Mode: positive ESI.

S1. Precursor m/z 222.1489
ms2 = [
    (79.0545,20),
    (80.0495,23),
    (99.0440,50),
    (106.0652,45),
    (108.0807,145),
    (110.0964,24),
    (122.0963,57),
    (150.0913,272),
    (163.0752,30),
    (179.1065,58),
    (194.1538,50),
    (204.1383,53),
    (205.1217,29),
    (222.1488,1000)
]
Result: The ion is C13H20NO2+. (p = 1.00). Retention time: 131 s.
Peaks: 222.1488 C13H20NO2+ (precursor); 205.1217 C13H17O2+ loss of NH3; 204.1383 C13H18NO+ loss of H2O; 194.1538 C12H20NO+ loss of CO; 179.1065 C11H15O2+ loss of C2H5N; 163.0752 C10H11O2+ loss of C3H9N; 150.0913 C9H12NO+ loss of C4H8O; 122.0963 C8H12N+ loss of C5H8O2; 110.0964 C7H12N+ loss of C6H8O2; 108.0807 C7H10N+ loss of C6H10O2; 106.0652 C7H8N+ loss of C6H12O2; 99.0440 C5H7O2+ loss of C8H13N; 80.0495 C5H6N+ loss of C8H14O2; 79.0545 C6H7+ loss of C7H13NO2

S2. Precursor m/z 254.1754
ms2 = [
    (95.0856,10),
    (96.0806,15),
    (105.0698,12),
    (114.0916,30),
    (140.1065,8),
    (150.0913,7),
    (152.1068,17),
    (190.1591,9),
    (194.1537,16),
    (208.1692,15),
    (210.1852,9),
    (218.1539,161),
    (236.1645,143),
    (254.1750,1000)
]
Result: Ion C14H24NO3+, likely [M+H]+ of C14H23NO3; structure open. (p = 0.85). Retention time: 134 s.
Peaks: 254.1750 C14H24NO3+ (precursor); 236.1645 C14H22NO2+ loss of H2O; 218.1539 C14H20NO+ loss of 2 H2O; 210.1852 C13H24NO+ loss of CO2; 208.1692 C13H22NO+ loss of CH2O2; 194.1537 C12H20NO+ loss of C2H4O2; 190.1591 C13H20N+ loss of CH2O2 + H2O; 152.1068 C9H14NO+ loss of C5H10O2; 150.0913 C9H12NO+ loss of C5H12O2; 140.1065 C8H14NO+ loss of C6H10O2; 114.0916 C6H12NO+ loss of C8H12O2; 105.0698 C8H9+ loss of C6H15NO3; 96.0806 C6H10N+ loss of C8H14O3; 95.0856 C7H11+ loss of C7H13NO3

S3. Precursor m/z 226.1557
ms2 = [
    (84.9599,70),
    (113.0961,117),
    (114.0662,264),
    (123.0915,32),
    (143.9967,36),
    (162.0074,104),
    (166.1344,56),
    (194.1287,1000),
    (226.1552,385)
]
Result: Ion C11H20N3O2+, likely [M+H]+ of C11H19N3O2; structure open. (p = 0.96). Retention time: 139 s.
Peaks: 226.1552 C11H20N3O2+ (precursor); 194.1287 C10H16N3O+ loss of CH4O; 166.1344 C9H16N3+ loss of C2H4O2; 114.0662 C4H8N3O+ loss of C7H12O; 113.0961 C7H13O+ loss of C4H7N3O

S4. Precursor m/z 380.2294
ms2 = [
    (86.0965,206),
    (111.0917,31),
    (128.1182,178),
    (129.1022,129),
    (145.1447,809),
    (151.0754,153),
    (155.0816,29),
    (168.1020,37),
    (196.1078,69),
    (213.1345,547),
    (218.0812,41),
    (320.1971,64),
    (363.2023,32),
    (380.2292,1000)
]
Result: Ion C18H30N5O4+, likely [M+H]+ of C18H29N5O4; structure open. (p = 0.97). Retention time: 143 s.
Peaks: 380.2292 C18H30N5O4+ (precursor); 320.1971 C17H26N3O3+ loss of CH4N2O; 218.0812 C12H12NO3+ loss of C6H18N4O; 213.1345 C9H17N4O2+ loss of C9H13NO2; 196.1078 C9H14N3O2+ loss of C9H16N2O2; 168.1020 C9H14NO2+; 151.0754 C9H11O2+; 145.1447 C6H17N4+; 129.1022 C6H13N2O+; 128.1182 C6H14N3+; 86.0965 C5H12N+

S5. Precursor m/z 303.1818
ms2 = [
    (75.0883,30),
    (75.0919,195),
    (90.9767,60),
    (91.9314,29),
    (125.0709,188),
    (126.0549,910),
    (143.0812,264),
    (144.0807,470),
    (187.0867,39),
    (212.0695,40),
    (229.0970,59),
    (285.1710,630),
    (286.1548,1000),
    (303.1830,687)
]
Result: Ion C16H23N4O2+, likely [M+H]+ of C16H22N4O2; structure open. (p = 1.00). Retention time: 144 s.
Chance of each structure for C16H22N4O2 [M+H]+: NCCCNC(=O)CC(=O)NCCc1c[nH]c2ccccc12 (in silico): 24%; something else: 76%
Peaks: 303.1830 C16H23N4O2+ (precursor); 286.1548 C16H20N3O2+ loss of NH3; 285.1710 C16H21N4O+ loss of H2O; 229.0970 C13H13N2O2+ loss of C3H10N2; 144.0807 C10H10N+ loss of C6H13N3O2; 143.0812 C6H11N2O2+ loss of C10H12N2; 126.0549 C6H8NO2+ loss of C10H15N3; 125.0709 C6H9N2O+ loss of C10H14N2O; 75.0919 C3H11N2+

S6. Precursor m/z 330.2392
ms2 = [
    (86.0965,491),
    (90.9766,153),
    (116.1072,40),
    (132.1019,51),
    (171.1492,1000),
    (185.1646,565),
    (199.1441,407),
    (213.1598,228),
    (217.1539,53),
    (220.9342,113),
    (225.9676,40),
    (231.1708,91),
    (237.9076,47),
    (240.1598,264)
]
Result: Ion C16H32N3O4+, likely [M+H]+ of C16H31N3O4; structure open. (p = 0.96). Retention time: 145 s.
Chance of each structure for C16H31N3O4 [M+H]+: Val-Val-Ile, CCC(C)C(NC(=O)C(NC(=O)C(N)C(C)C)C(C)C)C(=O)O: 25%; Val-Val-Leu, CC(C)CC(NC(=O)C(NC(=O)C(N)C(C)C)C(C)C)C(=O)O: 16%; something else: 59%
Peaks: 240.1598 C13H22NO3+ loss of C3H10N2O; 231.1708 C11H23N2O3+ loss of C5H9NO; 217.1539 C10H21N2O3+ loss of C6H11NO; 213.1598 C11H21N2O2+ loss of C5H11NO2; 199.1441 C10H19N2O2+ loss of C6H13NO2; 185.1646 C10H21N2O+ loss of C6H11NO3; 171.1492 C9H19N2O+ loss of C7H13NO3; 132.1019 C6H14NO2+ loss of C10H18N2O2; 86.0965 C5H12N+

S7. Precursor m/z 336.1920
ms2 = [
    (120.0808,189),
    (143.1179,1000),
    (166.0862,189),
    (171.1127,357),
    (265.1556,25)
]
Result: Ion C17H26N3O4+, likely [M+H]+ of C17H25N3O4; structure open. (p = 0.98). Retention time: 145 s.
Chance of each structure for C17H25N3O4 [M+H]+: Gly-Leu-Phe, CC(C)CC(NC(=O)CN)C(=O)NC(Cc1ccccc1)C(=O)O: 20%; Leu-Gly-Phe, CC(C)CC(N)C(=O)NCC(=O)NC(Cc1ccccc1)C(=O)O: 5%; Val-Ala-Phe, CC(NC(=O)C(N)C(C)C)C(=O)NC(Cc1ccccc1)C(=O)O: 4%; something else: 71%
Peaks: 171.1127 C8H15N2O2+ loss of C9H11NO2; 166.0862 C9H12NO2+ loss of C8H14N2O2; 143.1179 C7H15N2O+ loss of C10H11NO3; 120.0808 C8H10N+

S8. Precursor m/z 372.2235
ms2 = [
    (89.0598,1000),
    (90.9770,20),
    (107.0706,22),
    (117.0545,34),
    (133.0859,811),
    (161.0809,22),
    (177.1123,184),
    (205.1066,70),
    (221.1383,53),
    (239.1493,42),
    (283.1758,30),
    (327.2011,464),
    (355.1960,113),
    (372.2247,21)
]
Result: Ion C15H34NO9+, likely [M+NH4]+ of C15H30O9; structure open. Class: Carboxylic acids and derivatives. (p = 0.95). Retention time: 147 s.
Chance of each structure for C15H30O9 [M+NH4]+: O=C(O)CCOCCOCCOCCOCCOCCOCCO: 43%; COC(=O)COCCOCCOCCOCCOCCOCCO: 9%; something else: 48%
Peaks: 372.2247 C15H34NO9+ (precursor); 355.1960 C15H31O9+ loss of NH3; 327.2011 C14H31O8+ loss of CH3NO; 239.1493 C10H23O6+ loss of C5H11NO3; 221.1383 C10H21O5+ loss of C5H13NO4; 177.1123 C8H17O4+ loss of C7H17NO5; 133.0859 C6H13O3+; 89.0598 C4H9O2+

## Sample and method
Organism: Tunicata
MS platform: 6545 Q-TOF LC/MS
Preparation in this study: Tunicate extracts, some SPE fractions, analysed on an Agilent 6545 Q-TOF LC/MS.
Study design: Tunicates (mainly Didemnum and Lissoclinum) were collected in 2018 and extracted for LC-MS/MS natural product profiling. The runs are specimen extracts, fractions and blanks.
Run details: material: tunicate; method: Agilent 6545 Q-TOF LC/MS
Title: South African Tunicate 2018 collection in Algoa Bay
